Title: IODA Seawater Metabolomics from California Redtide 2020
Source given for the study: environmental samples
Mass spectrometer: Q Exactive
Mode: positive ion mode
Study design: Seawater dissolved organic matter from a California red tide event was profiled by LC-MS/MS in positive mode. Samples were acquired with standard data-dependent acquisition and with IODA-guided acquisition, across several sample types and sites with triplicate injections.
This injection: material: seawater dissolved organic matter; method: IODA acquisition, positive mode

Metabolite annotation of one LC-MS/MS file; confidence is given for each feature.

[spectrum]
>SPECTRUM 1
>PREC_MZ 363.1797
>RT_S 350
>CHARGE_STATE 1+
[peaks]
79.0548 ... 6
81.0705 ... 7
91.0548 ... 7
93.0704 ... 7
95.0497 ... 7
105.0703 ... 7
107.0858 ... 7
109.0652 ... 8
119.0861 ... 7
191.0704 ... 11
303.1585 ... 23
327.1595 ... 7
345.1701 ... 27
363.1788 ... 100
Precursor ion composition C20H27O6+; no structure assigned.
Peak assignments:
- m/z 79.0548 C6H7+
- m/z 81.0705 C6H9+
- m/z 91.0548 C7H7+
- m/z 93.0704 C7H9+
- m/z 95.0497 C6H7O+
- m/z 105.0703 C8H9+
- m/z 107.0858 C8H11+
- m/z 109.0652 C7H9O+
- m/z 119.0861 C9H11+
- m/z 191.0704 C11H11O3+ (C9H16O3 lost)
- m/z 303.1585 C18H23O4+ (C2H4O2 lost)
- m/z 327.1595 C20H23O4+ (2 H2O lost)
- m/z 345.1701 C20H25O5+ (H2O lost)
- m/z 363.1788 precursor

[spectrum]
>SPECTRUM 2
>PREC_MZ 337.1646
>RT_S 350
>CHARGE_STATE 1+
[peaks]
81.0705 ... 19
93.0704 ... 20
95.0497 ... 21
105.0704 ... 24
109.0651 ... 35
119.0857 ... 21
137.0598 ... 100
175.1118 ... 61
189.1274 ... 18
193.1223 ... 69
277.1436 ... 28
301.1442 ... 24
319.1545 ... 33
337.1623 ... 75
No confident match or formula.

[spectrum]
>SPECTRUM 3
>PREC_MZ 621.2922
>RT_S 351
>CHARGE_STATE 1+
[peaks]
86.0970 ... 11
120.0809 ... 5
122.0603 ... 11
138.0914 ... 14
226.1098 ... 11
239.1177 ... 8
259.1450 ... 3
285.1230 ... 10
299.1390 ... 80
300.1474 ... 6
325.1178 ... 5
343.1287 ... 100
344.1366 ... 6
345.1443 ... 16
Ion C33H41N4O8+, likely [M+H]+ of C33H40N4O8; structure open. Class: Tetrapyrroles and derivatives. (p = 0.97).
Peak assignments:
- m/z 86.0970 C5H12N+
- m/z 120.0809 C8H10N+
- m/z 122.0603 C7H8NO+
- m/z 138.0914 C8H12NO+
- m/z 226.1098 C14H14N2O+•
- m/z 239.1177 C15H15N2O+
- m/z 285.1230 C16H17N2O3+
- m/z 299.1390 C17H19N2O3+
- m/z 325.1178 C18H17N2O4+
- m/z 343.1287 C18H19N2O5+
- m/z 345.1443 C18H21N2O5+
Ranked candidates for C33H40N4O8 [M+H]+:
- C=CC1=C(C)C(=O)NC1(O)Cc1[nH]c(Cc2[nH]c3c(c2C)C(=O)CC3=C2NC(C(=O)O)C(C)C2CCC(=O)O)c(CC)c1CO, p=0.16
- C=CC1=C(C)C(=O)NC1(O)Cc1[nH]c(Cc2[nH]c3c(c2C)C(=O)CC3=C2NC(CC(=O)O)C(C)C2CC(=O)O)c(CC)c1CO, p=0.04
- something else, p=0.80

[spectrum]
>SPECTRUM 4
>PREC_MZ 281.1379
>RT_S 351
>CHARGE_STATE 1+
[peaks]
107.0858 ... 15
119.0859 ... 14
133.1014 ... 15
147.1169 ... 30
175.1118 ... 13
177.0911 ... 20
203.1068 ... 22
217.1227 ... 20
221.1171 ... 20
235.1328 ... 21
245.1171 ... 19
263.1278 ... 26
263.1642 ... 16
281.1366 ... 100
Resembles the [M+H-2H2O]+ spectrum of Dihydroartemisinin (CC1CCC2C(C)C(O)OC3OC4(C)CCC1C32OO4, m/z 249.1485); the precursor differs by +O2. 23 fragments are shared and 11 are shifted. Ion formula C15H21O5+. The scaffold is a hypothesis.
Peak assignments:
- m/z 107.0858 C8H11+ (C7H10O5 lost)
- m/z 119.0859 C9H11+ (C6H10O5 lost)
- m/z 147.1169 C11H15+ (C4H6O5 lost)
- m/z 175.1118 C12H15O+ (C3H6O4 lost)
- m/z 177.0911 C11H13O2+ (C4H8O3 lost)
- m/z 203.1068 C13H15O2+ (C2H6O3 lost)
- m/z 217.1227 C14H17O2+ (CH2O2 + H2O lost)
- m/z 221.1171 C13H17O3+ (C2H4O2 lost)
- m/z 235.1328 C14H19O3+ (CH2O2 lost)
- m/z 245.1171 C15H17O3+ (2 H2O lost)
- m/z 263.1278 C15H19O4+ (H2O lost)
- m/z 281.1366 precursor

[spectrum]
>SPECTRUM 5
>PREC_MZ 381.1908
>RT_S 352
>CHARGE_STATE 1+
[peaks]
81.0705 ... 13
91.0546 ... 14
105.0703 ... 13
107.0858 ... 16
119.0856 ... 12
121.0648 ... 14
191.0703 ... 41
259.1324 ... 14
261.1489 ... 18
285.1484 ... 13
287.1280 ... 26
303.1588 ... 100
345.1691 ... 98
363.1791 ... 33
Not annotated.

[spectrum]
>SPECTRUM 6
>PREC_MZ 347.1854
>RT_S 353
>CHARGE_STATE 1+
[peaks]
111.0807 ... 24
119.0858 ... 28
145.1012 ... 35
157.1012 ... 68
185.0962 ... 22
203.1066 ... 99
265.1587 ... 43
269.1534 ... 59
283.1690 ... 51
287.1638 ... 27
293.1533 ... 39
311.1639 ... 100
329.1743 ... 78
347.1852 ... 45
Composition C20H27O5+; not identified further. (p = 1.00).
Peak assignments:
- m/z 111.0807 C7H11O+
- m/z 119.0858 C9H11+
- m/z 157.1012 C12H13+ (C8H14O5 lost)
- m/z 185.0962 C13H13O+ (C7H14O4 lost)
- m/z 203.1066 C13H15O2+ (C7H12O3 lost)
- m/z 265.1587 C19H21O+ (CH6O4 lost)
- m/z 269.1534 C18H21O2+ (C2H6O3 lost)
- m/z 283.1690 C19H23O2+ (CH2O2 + H2O lost)
- m/z 287.1638 C18H23O3+ (C2H4O2 lost)
- m/z 293.1533 C20H21O2+ (3 H2O lost)
- m/z 311.1639 C20H23O3+ (2 H2O lost)
- m/z 329.1743 C20H25O4+ (H2O lost)
- m/z 347.1852 precursor

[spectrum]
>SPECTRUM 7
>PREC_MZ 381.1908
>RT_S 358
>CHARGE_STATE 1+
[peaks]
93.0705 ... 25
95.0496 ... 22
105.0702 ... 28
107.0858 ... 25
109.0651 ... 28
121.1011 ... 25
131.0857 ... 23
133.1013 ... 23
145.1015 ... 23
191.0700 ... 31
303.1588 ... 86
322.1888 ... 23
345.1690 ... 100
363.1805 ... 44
No confident match or formula.

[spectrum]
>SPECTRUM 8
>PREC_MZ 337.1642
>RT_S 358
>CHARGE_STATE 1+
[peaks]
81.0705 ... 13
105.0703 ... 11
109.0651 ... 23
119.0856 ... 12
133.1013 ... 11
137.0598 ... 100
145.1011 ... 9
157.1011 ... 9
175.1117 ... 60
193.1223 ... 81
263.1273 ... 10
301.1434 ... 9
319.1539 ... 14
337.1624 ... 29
Ion C18H25O6+, likely [M+H]+ of C18H24O6; structure open. (p = 0.77).
Peak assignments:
- m/z 81.0705 C6H9+
- m/z 105.0703 C8H9+
- m/z 109.0651 C7H9O+
- m/z 119.0856 C9H11+
- m/z 137.0598 C8H9O2+
- m/z 157.1011 C12H13+ (C6H12O6 lost)
- m/z 175.1117 C12H15O+ (C6H10O5 lost)
- m/z 193.1223 C12H17O2+ (C6H8O4 lost)
- m/z 263.1273 C15H19O4+ (C3H6O2 lost)
- m/z 301.1434 C18H21O4+ (2 H2O lost)
- m/z 319.1539 C18H23O5+ (H2O lost)
- m/z 337.1624 precursor

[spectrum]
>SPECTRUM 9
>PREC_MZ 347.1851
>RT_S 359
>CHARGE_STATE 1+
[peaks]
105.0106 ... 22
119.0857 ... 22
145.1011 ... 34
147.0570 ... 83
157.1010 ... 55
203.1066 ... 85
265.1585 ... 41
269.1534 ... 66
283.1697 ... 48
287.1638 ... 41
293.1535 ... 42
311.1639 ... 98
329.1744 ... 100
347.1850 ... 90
Composition C20H27O5+; not identified further. (p = 1.00).
Peak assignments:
- m/z 119.0857 C9H11+
- m/z 157.1010 C12H13+ (C8H14O5 lost)
- m/z 203.1066 C13H15O2+ (C7H12O3 lost)
- m/z 265.1585 C19H21O+ (CH6O4 lost)
- m/z 269.1534 C18H21O2+ (C2H6O3 lost)
- m/z 283.1697 C19H23O2+ (CH2O2 + H2O lost)
- m/z 287.1638 C18H23O3+ (C2H4O2 lost)
- m/z 293.1535 C20H21O2+ (3 H2O lost)
- m/z 311.1639 C20H23O3+ (2 H2O lost)
- m/z 329.1744 C20H25O4+ (H2O lost)
- m/z 347.1850 precursor

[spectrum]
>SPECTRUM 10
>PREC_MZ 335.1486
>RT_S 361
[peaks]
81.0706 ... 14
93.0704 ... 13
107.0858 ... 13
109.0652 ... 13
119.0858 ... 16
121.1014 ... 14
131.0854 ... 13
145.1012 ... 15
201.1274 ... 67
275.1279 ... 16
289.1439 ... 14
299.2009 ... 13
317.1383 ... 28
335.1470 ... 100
Not annotated.

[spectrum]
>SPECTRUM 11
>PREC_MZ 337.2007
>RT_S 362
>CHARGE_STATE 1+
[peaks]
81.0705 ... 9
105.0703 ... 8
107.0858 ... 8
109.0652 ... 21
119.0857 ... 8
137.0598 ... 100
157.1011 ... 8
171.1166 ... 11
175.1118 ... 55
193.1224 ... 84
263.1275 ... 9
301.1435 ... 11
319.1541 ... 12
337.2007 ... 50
Tentative composition C19H29O5+. (p = 0.80).
Peak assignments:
- m/z 81.0705 C6H9+
- m/z 105.0703 C8H9+
- m/z 107.0858 C8H11+
- m/z 109.0652 C7H9O+
- m/z 119.0857 C9H11+
- m/z 137.0598 C8H9O2+
- m/z 157.1011 C12H13+ (C7H16O5 lost)
- m/z 171.1166 C13H15+ (C6H14O5 lost)
- m/z 175.1118 C12H15O+ (C7H14O4 lost)
- m/z 193.1224 C12H17O2+ (C7H12O3 lost)
- m/z 263.1275 C15H19O4+ (C4H10O lost)
- m/z 337.2007 precursor

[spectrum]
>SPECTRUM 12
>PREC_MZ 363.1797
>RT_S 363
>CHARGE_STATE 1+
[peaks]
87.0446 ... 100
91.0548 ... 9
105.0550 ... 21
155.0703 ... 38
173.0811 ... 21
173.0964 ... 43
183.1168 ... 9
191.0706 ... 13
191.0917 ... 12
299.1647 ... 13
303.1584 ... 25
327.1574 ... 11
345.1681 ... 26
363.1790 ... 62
Composition C20H27O6+; not identified further. (p = 1.00).
Peak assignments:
- m/z 87.0446 C4H7O2+
- m/z 91.0548 C7H7+
- m/z 105.0550 C4H9O3+
- m/z 155.0703 C8H11O3+
- m/z 173.0811 C8H13O4+ (C12H14O2 lost)
- m/z 173.0964 C12H13O+ (C8H14O5 lost)
- m/z 183.1168 C14H15+ (C6H12O6 lost)
- m/z 191.0706 C11H11O3+ (C9H16O3 lost)
- m/z 191.0917 C8H15O5+ (C12H12O lost)
- m/z 299.1647 C19H23O3+ (CH2O2 + H2O lost)
- m/z 303.1584 C18H23O4+ (C2H4O2 lost)
- m/z 363.1790 precursor

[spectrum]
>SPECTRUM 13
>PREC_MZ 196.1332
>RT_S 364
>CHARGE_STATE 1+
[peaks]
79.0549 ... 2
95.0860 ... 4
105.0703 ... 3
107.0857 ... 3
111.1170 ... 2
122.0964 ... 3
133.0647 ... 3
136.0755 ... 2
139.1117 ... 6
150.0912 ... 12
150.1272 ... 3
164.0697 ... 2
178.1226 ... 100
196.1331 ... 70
Composition C11H18NO2+; not identified further. (p = 1.00).
Peak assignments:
- m/z 139.1117 C9H15O+ (C2H3NO lost)
- m/z 150.0912 C9H12NO+ (C2H6O lost)
- m/z 178.1226 C11H16NO+ (H2O lost)
- m/z 196.1331 precursor

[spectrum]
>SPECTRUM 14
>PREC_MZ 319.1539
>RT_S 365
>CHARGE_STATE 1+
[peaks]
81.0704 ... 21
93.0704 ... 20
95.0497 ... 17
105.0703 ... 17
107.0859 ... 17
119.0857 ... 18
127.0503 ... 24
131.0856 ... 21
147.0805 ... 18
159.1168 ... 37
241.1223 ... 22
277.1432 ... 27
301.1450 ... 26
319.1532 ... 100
Composition C18H23O5+; not identified further. (p = 0.99).
Peak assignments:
- m/z 81.0704 C6H9+
- m/z 93.0704 C7H9+
- m/z 95.0497 C6H7O+
- m/z 105.0703 C8H9+
- m/z 107.0859 C8H11+
- m/z 119.0857 C9H11+
- m/z 147.0805 C10H11O+ (C8H12O4 lost)
- m/z 159.1168 C12H15+ (C6H8O5 lost)
- m/z 241.1223 C16H17O2+ (C2H6O3 lost)
- m/z 277.1432 C16H21O4+ (C2H2O lost)
- m/z 319.1532 precursor

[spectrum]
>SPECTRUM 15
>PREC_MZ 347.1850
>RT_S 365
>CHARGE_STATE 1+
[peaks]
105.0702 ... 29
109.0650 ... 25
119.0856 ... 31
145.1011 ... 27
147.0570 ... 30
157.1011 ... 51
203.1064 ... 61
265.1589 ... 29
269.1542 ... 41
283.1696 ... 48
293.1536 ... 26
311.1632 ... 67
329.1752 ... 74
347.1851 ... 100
Composition C20H27O5+; not identified further. (p = 1.00).
Peak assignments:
- m/z 105.0702 C8H9+
- m/z 109.0650 C7H9O+
- m/z 119.0856 C9H11+
- m/z 157.1011 C12H13+ (C8H14O5 lost)
- m/z 203.1064 C13H15O2+ (C7H12O3 lost)
- m/z 265.1589 C19H21O+ (CH6O4 lost)
- m/z 269.1542 C18H21O2+ (C2H6O3 lost)
- m/z 283.1696 C19H23O2+ (CH2O2 + H2O lost)
- m/z 293.1536 C20H21O2+ (3 H2O lost)
- m/z 311.1632 C20H23O3+ (2 H2O lost)
- m/z 329.1752 C20H25O4+ (H2O lost)
- m/z 347.1851 precursor

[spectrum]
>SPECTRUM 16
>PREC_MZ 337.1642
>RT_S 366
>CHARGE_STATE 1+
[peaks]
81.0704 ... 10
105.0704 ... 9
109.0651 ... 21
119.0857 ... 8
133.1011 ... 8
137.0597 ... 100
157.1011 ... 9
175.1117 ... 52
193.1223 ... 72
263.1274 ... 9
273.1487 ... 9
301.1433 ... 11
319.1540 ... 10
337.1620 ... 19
Ion C18H25O6+, likely [M+H]+ of C18H24O6; structure open. (p = 0.77).
Peak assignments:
- m/z 81.0704 C6H9+
- m/z 105.0704 C8H9+
- m/z 109.0651 C7H9O+
- m/z 119.0857 C9H11+
- m/z 137.0597 C8H9O2+
- m/z 157.1011 C12H13+ (C6H12O6 lost)
- m/z 175.1117 C12H15O+ (C6H10O5 lost)
- m/z 193.1223 C12H17O2+ (C6H8O4 lost)
- m/z 263.1274 C15H19O4+ (C3H6O2 lost)
- m/z 273.1487 C17H21O3+ (CH2O2 + H2O lost)
- m/z 301.1433 C18H21O4+ (2 H2O lost)
- m/z 319.1540 C18H23O5+ (H2O lost)
- m/z 337.1620 precursor

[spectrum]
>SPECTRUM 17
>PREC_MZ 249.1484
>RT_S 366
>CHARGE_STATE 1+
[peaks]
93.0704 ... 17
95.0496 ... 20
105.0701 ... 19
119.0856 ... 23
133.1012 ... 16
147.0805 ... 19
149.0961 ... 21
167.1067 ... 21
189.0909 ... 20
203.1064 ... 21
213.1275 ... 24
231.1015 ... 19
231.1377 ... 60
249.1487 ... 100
Ion C15H21O3+, likely [M+H]+ of C15H20O3; structure open. Class: Prenol lipids. (p = 0.79).
Peak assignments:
- m/z 93.0704 C7H9+ (C8H12O3 lost)
- m/z 95.0496 C6H7O+ (C9H14O2 lost)
- m/z 105.0701 C8H9+ (C7H12O3 lost)
- m/z 119.0856 C9H11+ (C6H10O3 lost)
- m/z 147.0805 C10H11O+ (C5H10O2 lost)
- m/z 149.0961 C10H13O+ (C5H8O2 lost)
- m/z 167.1067 C10H15O2+ (C5H6O lost)
- m/z 189.0909 C12H13O2+ (C3H8O lost)
- m/z 203.1064 C13H15O2+ (C2H6O lost)
- m/z 213.1275 C15H17O+ (2 H2O lost)
- m/z 231.1377 C15H19O2+ (H2O lost)
- m/z 249.1487 precursor

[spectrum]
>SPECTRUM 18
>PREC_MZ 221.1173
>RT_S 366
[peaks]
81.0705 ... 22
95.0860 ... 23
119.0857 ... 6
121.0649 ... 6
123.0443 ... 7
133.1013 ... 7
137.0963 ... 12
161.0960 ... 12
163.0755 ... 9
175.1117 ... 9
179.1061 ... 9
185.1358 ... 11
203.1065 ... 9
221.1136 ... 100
No confident match or formula.

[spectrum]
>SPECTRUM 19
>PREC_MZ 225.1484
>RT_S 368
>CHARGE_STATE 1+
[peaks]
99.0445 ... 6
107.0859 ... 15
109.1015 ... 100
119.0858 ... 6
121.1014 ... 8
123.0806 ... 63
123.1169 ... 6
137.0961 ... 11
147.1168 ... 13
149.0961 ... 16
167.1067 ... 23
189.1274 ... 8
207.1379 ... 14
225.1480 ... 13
Ion C13H21O3+, likely [M+H]+ of C13H20O3; structure open. (p = 0.87).
Peak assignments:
- m/z 99.0445 C5H7O2+ (C8H14O lost)
- m/z 107.0859 C8H11+ (C5H10O3 lost)
- m/z 109.1015 C8H13+ (C5H8O3 lost)
- m/z 119.0858 C9H11+ (C4H10O3 lost)
- m/z 123.0806 C8H11O+ (C5H10O2 lost)
- m/z 123.1169 C9H15+ (C4H6O3 lost)
- m/z 137.0961 C9H13O+ (C4H8O2 lost)
- m/z 147.1168 C11H15+ (C2H6O3 lost)
- m/z 149.0961 C10H13O+ (C3H8O2 lost)
- m/z 167.1067 C10H15O2+ (C3H6O lost)
- m/z 189.1274 C13H17O+ (2 H2O lost)
- m/z 207.1379 C13H19O2+ (H2O lost)
- m/z 225.1480 precursor

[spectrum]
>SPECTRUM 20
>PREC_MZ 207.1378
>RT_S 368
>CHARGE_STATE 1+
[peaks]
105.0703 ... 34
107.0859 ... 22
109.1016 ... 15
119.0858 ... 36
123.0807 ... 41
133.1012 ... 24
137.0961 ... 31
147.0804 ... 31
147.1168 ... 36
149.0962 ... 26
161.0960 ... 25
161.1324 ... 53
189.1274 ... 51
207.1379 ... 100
Composition C13H19O2+; not identified further. (p = 1.00).
Peak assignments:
- m/z 105.0703 C8H9+ (C5H10O2 lost)
- m/z 107.0859 C8H11+ (C5H8O2 lost)
- m/z 109.1016 C8H13+ (C5H6O2 lost)
- m/z 119.0858 C9H11+ (C4H8O2 lost)
- m/z 123.0807 C8H11O+ (C5H8O lost)
- m/z 137.0961 C9H13O+ (C4H6O lost)
- m/z 147.0804 C10H11O+ (C3H8O lost)
- m/z 147.1168 C11H15+ (C2H4O2 lost)
- m/z 149.0962 C10H13O+ (C3H6O lost)
- m/z 161.0960 C11H13O+ (C2H6O lost)
- m/z 161.1324 C12H17+ (CH2O2 lost)
- m/z 189.1274 C13H17O+ (H2O lost)
- m/z 207.1379 precursor

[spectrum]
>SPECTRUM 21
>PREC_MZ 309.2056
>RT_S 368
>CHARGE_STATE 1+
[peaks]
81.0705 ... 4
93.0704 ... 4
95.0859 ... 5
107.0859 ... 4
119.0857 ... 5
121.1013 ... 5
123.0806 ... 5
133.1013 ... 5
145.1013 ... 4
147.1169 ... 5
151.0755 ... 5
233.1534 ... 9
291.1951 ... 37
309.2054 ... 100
Composition C18H29O4+; not identified further. (p = 0.98).
Peak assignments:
- m/z 81.0705 C6H9+
- m/z 93.0704 C7H9+
- m/z 95.0859 C7H11+
- m/z 107.0859 C8H11+
- m/z 119.0857 C9H11+ (C9H18O4 lost)
- m/z 123.0806 C8H11O+ (C10H18O3 lost)
- m/z 147.1169 C11H15+ (C7H14O4 lost)
- m/z 151.0755 C9H11O2+ (C9H18O2 lost)
- m/z 233.1534 C15H21O2+ (C3H8O2 lost)
- m/z 291.1951 C18H27O3+ (H2O lost)
- m/z 309.2054 precursor

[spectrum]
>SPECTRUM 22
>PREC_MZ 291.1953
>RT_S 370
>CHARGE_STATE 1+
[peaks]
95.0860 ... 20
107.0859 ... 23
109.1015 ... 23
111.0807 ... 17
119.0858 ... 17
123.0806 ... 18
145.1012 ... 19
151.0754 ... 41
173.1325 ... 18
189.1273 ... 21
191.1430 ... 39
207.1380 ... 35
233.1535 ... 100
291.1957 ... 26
Composition C18H27O3+; not identified further. (p = 0.99).
Peak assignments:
- m/z 95.0860 C7H11+ (C11H16O3 lost)
- m/z 107.0859 C8H11+ (C10H16O3 lost)
- m/z 109.1015 C8H13+ (C10H14O3 lost)
- m/z 111.0807 C7H11O+ (C11H16O2 lost)
- m/z 119.0858 C9H11+ (C9H16O3 lost)
- m/z 123.0806 C8H11O+ (C10H16O2 lost)
- m/z 151.0754 C9H11O2+ (C9H16O lost)
- m/z 173.1325 C13H17+ (C5H10O3 lost)
- m/z 189.1273 C13H17O+ (C5H10O2 lost)
- m/z 191.1430 C13H19O+ (C5H8O2 lost)
- m/z 207.1380 C13H19O2+ (C5H8O lost)
- m/z 233.1535 C15H21O2+ (C3H6O lost)
- m/z 291.1957 precursor

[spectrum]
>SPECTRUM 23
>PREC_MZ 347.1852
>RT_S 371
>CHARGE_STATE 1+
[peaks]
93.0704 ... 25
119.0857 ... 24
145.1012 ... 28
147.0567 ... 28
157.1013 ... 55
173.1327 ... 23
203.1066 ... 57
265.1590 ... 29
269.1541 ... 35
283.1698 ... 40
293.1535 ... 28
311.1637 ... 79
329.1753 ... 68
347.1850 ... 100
Composition C20H27O5+; not identified further. (p = 1.00).
Peak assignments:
- m/z 93.0704 C7H9+
- m/z 119.0857 C9H11+
- m/z 157.1013 C12H13+ (C8H14O5 lost)
- m/z 173.1327 C13H17+ (C7H10O5 lost)
- m/z 203.1066 C13H15O2+ (C7H12O3 lost)
- m/z 265.1590 C19H21O+ (CH6O4 lost)
- m/z 269.1541 C18H21O2+ (C2H6O3 lost)
- m/z 283.1698 C19H23O2+ (CH2O2 + H2O lost)
- m/z 293.1535 C20H21O2+ (3 H2O lost)
- m/z 311.1637 C20H23O3+ (2 H2O lost)
- m/z 329.1753 C20H25O4+ (H2O lost)
- m/z 347.1850 precursor

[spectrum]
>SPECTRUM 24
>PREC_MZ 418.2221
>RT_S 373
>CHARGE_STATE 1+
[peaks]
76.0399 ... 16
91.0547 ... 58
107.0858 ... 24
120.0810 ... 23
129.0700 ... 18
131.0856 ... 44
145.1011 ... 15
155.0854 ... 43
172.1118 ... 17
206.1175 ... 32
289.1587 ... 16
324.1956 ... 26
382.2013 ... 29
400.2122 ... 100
Composition C23H32NO6+; not identified further. (p = 0.99).
Peak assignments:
- m/z 76.0399 C2H6NO2+
- m/z 91.0547 C7H7+
- m/z 107.0858 C8H11+
- m/z 120.0810 C8H10N+
- m/z 129.0700 C10H9+
- m/z 155.0854 C12H11+
- m/z 172.1118 C12H14N+
- m/z 206.1175 C12H16NO2+
- m/z 289.1587 C21H21O+ (C2H11NO5 lost)
- m/z 324.1956 C21H26NO2+ (C2H6O4 lost)
- m/z 382.2013 C23H28NO4+ (2 H2O lost)
- m/z 400.2122 C23H30NO5+ (H2O lost)

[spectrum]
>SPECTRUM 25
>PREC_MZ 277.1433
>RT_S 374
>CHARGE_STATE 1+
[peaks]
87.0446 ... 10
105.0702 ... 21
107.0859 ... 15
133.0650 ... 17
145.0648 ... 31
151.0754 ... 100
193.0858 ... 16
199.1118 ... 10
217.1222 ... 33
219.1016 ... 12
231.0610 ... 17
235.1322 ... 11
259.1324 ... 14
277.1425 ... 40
Composition C16H21O4+; not identified further. (p = 0.99).
Peak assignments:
- m/z 87.0446 C4H7O2+ (C12H14O2 lost)
- m/z 105.0702 C8H9+ (C8H12O4 lost)
- m/z 107.0859 C8H11+ (C8H10O4 lost)
- m/z 133.0650 C9H9O+ (C7H12O3 lost)
- m/z 145.0648 C10H9O+ (C6H12O3 lost)
- m/z 151.0754 C9H11O2+ (C7H10O2 lost)
- m/z 193.0858 C11H13O3+ (C5H8O lost)
- m/z 199.1118 C14H15O+ (C2H6O3 lost)
- m/z 217.1222 C14H17O2+ (C2H4O2 lost)
- m/z 219.1016 C13H15O3+ (C3H6O lost)
- m/z 235.1322 C14H19O3+ (C2H2O lost)
- m/z 259.1324 C16H19O3+ (H2O lost)
- m/z 277.1425 precursor

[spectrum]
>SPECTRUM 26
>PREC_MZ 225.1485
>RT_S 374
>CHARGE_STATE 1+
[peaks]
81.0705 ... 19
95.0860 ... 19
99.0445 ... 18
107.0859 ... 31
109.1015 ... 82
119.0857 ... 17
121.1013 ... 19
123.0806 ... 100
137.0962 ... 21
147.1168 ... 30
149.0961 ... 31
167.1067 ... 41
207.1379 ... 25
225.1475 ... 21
Ion C13H21O3+, likely [M+H]+ of C13H20O3; structure open. (p = 0.85).
Peak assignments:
- m/z 81.0705 C6H9+ (C7H12O3 lost)
- m/z 95.0860 C7H11+ (C6H10O3 lost)
- m/z 99.0445 C5H7O2+ (C8H14O lost)
- m/z 107.0859 C8H11+ (C5H10O3 lost)
- m/z 109.1015 C8H13+ (C5H8O3 lost)
- m/z 119.0857 C9H11+ (C4H10O3 lost)
- m/z 123.0806 C8H11O+ (C5H10O2 lost)
- m/z 137.0962 C9H13O+ (C4H8O2 lost)
- m/z 147.1168 C11H15+ (C2H6O3 lost)
- m/z 149.0961 C10H13O+ (C3H8O2 lost)
- m/z 167.1067 C10H15O2+ (C3H6O lost)
- m/z 207.1379 C13H19O2+ (H2O lost)
- m/z 225.1475 precursor

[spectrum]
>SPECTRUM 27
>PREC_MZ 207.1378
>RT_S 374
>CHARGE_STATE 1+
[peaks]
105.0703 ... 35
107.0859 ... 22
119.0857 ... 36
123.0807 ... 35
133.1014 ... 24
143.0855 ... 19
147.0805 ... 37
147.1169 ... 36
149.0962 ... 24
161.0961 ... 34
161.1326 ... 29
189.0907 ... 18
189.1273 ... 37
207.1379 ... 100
Composition C13H19O2+; not identified further. (p = 1.00).
Peak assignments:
- m/z 105.0703 C8H9+ (C5H10O2 lost)
- m/z 107.0859 C8H11+ (C5H8O2 lost)
- m/z 119.0857 C9H11+ (C4H8O2 lost)
- m/z 123.0807 C8H11O+ (C5H8O lost)
- m/z 143.0855 C11H11+ (C2H8O2 lost)
- m/z 147.0805 C10H11O+ (C3H8O lost)
- m/z 147.1169 C11H15+ (C2H4O2 lost)
- m/z 149.0962 C10H13O+ (C3H6O lost)
- m/z 161.0961 C11H13O+ (C2H6O lost)
- m/z 161.1326 C12H17+ (CH2O2 lost)
- m/z 189.1273 C13H17O+ (H2O lost)
- m/z 207.1379 precursor

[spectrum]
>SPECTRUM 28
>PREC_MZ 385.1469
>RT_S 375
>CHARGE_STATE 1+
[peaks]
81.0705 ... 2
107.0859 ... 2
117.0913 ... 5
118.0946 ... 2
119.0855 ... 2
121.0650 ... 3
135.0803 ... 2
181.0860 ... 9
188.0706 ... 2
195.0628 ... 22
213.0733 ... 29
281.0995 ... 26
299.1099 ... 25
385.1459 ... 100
Ion C16H26NaO9+, likely [M+Na]+ of C16H26O9; structure open. (p = 0.98).
Peak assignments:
- m/z 81.0705 C6H9+
- m/z 107.0859 C8H11+
- m/z 117.0913 C6H13O2+
- m/z 119.0855 C9H11+
- m/z 121.0650 C8H9O+
- m/z 135.0803 C9H11O+
- m/z 181.0860 C10H13O3+
- m/z 195.0628 C8H12NaO4+ (C8H14O5 lost)
- m/z 213.0733 C8H14NaO5+ (C8H12O4 lost)
- m/z 281.0995 C12H18NaO6+ (C4H8O3 lost)
- m/z 299.1099 C12H20NaO7+ (C4H6O2 lost)
- m/z 385.1459 precursor
Ranked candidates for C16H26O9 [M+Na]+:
- CC(O)CC(=O)OC(C)CC(=O)OC(C)CC(=O)OC(C)CC(=O)O, p=0.46
- CCC(O)C(=O)OC(CC)C(=O)OC(CC)C(=O)OC(CC)C(=O)O, p=0.04
- something else, p=0.50

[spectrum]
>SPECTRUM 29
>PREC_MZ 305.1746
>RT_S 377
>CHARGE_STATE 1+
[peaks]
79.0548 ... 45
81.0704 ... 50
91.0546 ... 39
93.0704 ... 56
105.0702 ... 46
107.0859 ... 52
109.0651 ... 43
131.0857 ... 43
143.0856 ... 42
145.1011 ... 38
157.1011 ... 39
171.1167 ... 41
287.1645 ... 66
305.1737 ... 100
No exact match. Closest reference: 11-Ketotestosterone, CC12CCC(=O)C=C1CCC1C2C(=O)CC2(C)C(O)CCC12 ([M+H]+ 303.1955), shifted by +1.9793 (+O -CH2). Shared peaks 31, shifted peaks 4. Likely C18H24O4, observed as [M+H]+. The formula is firmer than the structure.
Peak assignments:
- m/z 79.0548 C6H7+
- m/z 81.0704 C6H9+
- m/z 91.0546 C7H7+
- m/z 93.0704 C7H9+
- m/z 105.0702 C8H9+
- m/z 107.0859 C8H11+ (C10H14O4 lost)
- m/z 109.0651 C7H9O+ (C11H16O3 lost)
- m/z 143.0856 C11H11+ (C7H14O4 lost)
- m/z 157.1011 C12H13+ (C6H12O4 lost)
- m/z 171.1167 C13H15+ (C5H10O4 lost)
- m/z 305.1737 precursor

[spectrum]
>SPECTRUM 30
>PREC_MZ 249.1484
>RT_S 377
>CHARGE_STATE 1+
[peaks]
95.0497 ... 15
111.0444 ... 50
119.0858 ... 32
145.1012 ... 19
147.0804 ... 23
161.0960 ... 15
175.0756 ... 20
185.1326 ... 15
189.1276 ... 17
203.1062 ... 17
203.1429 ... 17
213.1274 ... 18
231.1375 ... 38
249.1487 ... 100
Ion C15H21O3+, likely [M+H]+ of C15H20O3; structure open. (p = 0.79).
Peak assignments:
- m/z 95.0497 C6H7O+ (C9H14O2 lost)
- m/z 111.0444 C6H7O2+ (C9H14O lost)
- m/z 119.0858 C9H11+ (C6H10O3 lost)
- m/z 147.0804 C10H11O+ (C5H10O2 lost)
- m/z 161.0960 C11H13O+ (C4H8O2 lost)
- m/z 175.0756 C11H11O2+ (C4H10O lost)
- m/z 185.1326 C14H17+ (CH2O2 + H2O lost)
- m/z 189.1276 C13H17O+ (C2H4O2 lost)
- m/z 203.1062 C13H15O2+ (C2H6O lost)
- m/z 203.1429 C14H19O+ (CH2O2 lost)
- m/z 213.1274 C15H17O+ (2 H2O lost)
- m/z 231.1375 C15H19O2+ (H2O lost)
- m/z 249.1487 precursor

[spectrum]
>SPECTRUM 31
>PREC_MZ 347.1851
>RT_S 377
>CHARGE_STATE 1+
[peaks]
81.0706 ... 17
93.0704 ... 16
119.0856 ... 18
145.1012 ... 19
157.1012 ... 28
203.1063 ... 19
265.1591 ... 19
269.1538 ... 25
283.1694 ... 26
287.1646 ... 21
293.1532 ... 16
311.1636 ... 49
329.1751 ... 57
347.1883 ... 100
Not annotated.

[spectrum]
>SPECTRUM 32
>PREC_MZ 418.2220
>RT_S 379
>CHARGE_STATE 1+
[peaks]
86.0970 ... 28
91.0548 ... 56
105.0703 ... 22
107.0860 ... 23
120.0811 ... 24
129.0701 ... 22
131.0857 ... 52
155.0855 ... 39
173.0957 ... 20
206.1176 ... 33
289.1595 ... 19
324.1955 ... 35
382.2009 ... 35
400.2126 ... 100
Composition C23H32NO6+; not identified further. (p = 0.99).
Peak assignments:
- m/z 86.0970 C5H12N+
- m/z 91.0548 C7H7+
- m/z 105.0703 C8H9+
- m/z 107.0860 C8H11+
- m/z 120.0811 C8H10N+
- m/z 129.0701 C10H9+
- m/z 155.0855 C12H11+
- m/z 173.0957 C12H13O+
- m/z 206.1176 C12H16NO2+
- m/z 289.1595 C21H21O+ (C2H11NO5 lost)
- m/z 324.1955 C21H26NO2+ (C2H6O4 lost)
- m/z 382.2009 C23H28NO4+ (2 H2O lost)
- m/z 400.2126 C23H30NO5+ (H2O lost)

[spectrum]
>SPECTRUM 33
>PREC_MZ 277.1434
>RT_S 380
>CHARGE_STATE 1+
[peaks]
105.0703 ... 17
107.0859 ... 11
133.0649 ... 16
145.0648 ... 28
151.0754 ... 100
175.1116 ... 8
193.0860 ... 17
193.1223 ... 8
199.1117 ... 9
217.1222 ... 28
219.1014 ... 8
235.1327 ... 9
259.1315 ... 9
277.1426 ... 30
Composition C16H21O4+; not identified further. (p = 0.99).
Peak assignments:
- m/z 105.0703 C8H9+ (C8H12O4 lost)
- m/z 107.0859 C8H11+ (C8H10O4 lost)
- m/z 133.0649 C9H9O+ (C7H12O3 lost)
- m/z 145.0648 C10H9O+ (C6H12O3 lost)
- m/z 151.0754 C9H11O2+ (C7H10O2 lost)
- m/z 175.1116 C12H15O+ (C4H6O3 lost)
- m/z 193.0860 C11H13O3+ (C5H8O lost)
- m/z 193.1223 C12H17O2+ (C4H4O2 lost)
- m/z 199.1117 C14H15O+ (C2H6O3 lost)
- m/z 217.1222 C14H17O2+ (C2H4O2 lost)
- m/z 219.1014 C13H15O3+ (C3H6O lost)
- m/z 235.1327 C14H19O3+ (C2H2O lost)
- m/z 277.1426 precursor
